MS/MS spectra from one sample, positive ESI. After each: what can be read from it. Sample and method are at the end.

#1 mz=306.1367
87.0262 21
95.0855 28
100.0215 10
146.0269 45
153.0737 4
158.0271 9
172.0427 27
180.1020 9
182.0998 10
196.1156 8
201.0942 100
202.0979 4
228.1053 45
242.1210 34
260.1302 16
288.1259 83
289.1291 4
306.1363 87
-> Ion C13H24NO5S+, likely [M+H]+ of C13H23NO5S; structure open. Class: Carboxylic acids and derivatives. Retention 189 s.
Peak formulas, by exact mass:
- 306.1363 C13H24NO5S+ precursor
- 288.1259 C13H22NO4S+ (loss of H2O)
- 242.1210 C12H20NO2S+ (loss of CH2O2 + H2O)
- 228.1053 C11H18NO2S+ (loss of C2H6O3)
- 201.0942 C10H17O2S+
- 196.1156 C11H18NS+
- 182.0998 C10H16NS+
- 180.1020 C10H14NO2+
- 172.0427 C7H10NO2S+
- 158.0271 C6H8NO2S+
- 153.0737 C9H13S+
- 146.0269 C5H8NO2S+
- 100.0215 C4H6NS+
- 95.0855 C7H11+
- 87.0262 C4H7S+

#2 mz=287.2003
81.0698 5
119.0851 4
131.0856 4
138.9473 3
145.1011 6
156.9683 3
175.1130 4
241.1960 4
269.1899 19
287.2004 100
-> Ion formula C19H27O2+; adduct and structure open. Retention 190 s.
Peak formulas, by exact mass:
- 287.2004 C19H27O2+ precursor
- 269.1899 C19H25O+ (loss of H2O)
- 241.1960 C18H25+ (loss of CH2O2)
- 145.1011 C11H13+
- 131.0856 C10H11+
- 119.0851 C9H11+
- 81.0698 C6H9+
Possible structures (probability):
- CC12CCC3C(CC=C4CC(O)CCC43C)C1=CCC2=O as [M+H]+, p=0.20
- 4,5-Epoxy-17beta-hydroxy-5-androstan-3-one, CC12CCC3C(CCC45OC4C(=O)CCC35C)C1CCC2O as [M+H-H2O]+, p=0.06
- CC12CCC3C(CC(=O)C4=CCCCC43C)C1CCC2=O as [M+H]+, p=0.05
- CC12CCC=CC1=C(C=O)C1C2CCC2(C)C(O)CCC12 as [M+H]+, p=0.04
- not listed, p=0.65

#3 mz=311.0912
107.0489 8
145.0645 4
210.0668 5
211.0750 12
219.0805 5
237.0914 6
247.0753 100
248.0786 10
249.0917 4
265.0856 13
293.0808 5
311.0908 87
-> Ion C18H15O5+, likely [M+H]+ of C18H14O5; structure open. Retention 191 s.
Peak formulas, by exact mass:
- 311.0908 C18H15O5+ precursor
- 293.0808 C18H13O4+ (loss of H2O)
- 265.0856 C17H13O3+ (loss of CH2O2)
- 249.0917 C17H13O2+ (loss of CH2O3)
- 247.0753 C17H11O2+ (loss of CH2O2 + H2O)
- 237.0914 C16H13O2+ (loss of C2H2O3)
- 219.0805 C16H11O+ (loss of C2H4O4)
- 211.0750 C14H11O2+
- 145.0645 C10H9O+
- 107.0489 C7H7O+

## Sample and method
Organism or sample type: Rattus norvegicus
Mass spectrometer: Q Exactive
Preparation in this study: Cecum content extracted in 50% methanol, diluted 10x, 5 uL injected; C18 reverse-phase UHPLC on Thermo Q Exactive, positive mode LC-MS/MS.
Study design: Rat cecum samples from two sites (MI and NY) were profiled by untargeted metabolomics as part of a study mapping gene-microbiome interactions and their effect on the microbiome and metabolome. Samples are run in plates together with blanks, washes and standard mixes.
Setting: site NY
Extract: 50% MeOH
Material: cecum
Method: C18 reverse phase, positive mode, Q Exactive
Data set: CMI - SEED - Cecum Metabolomics
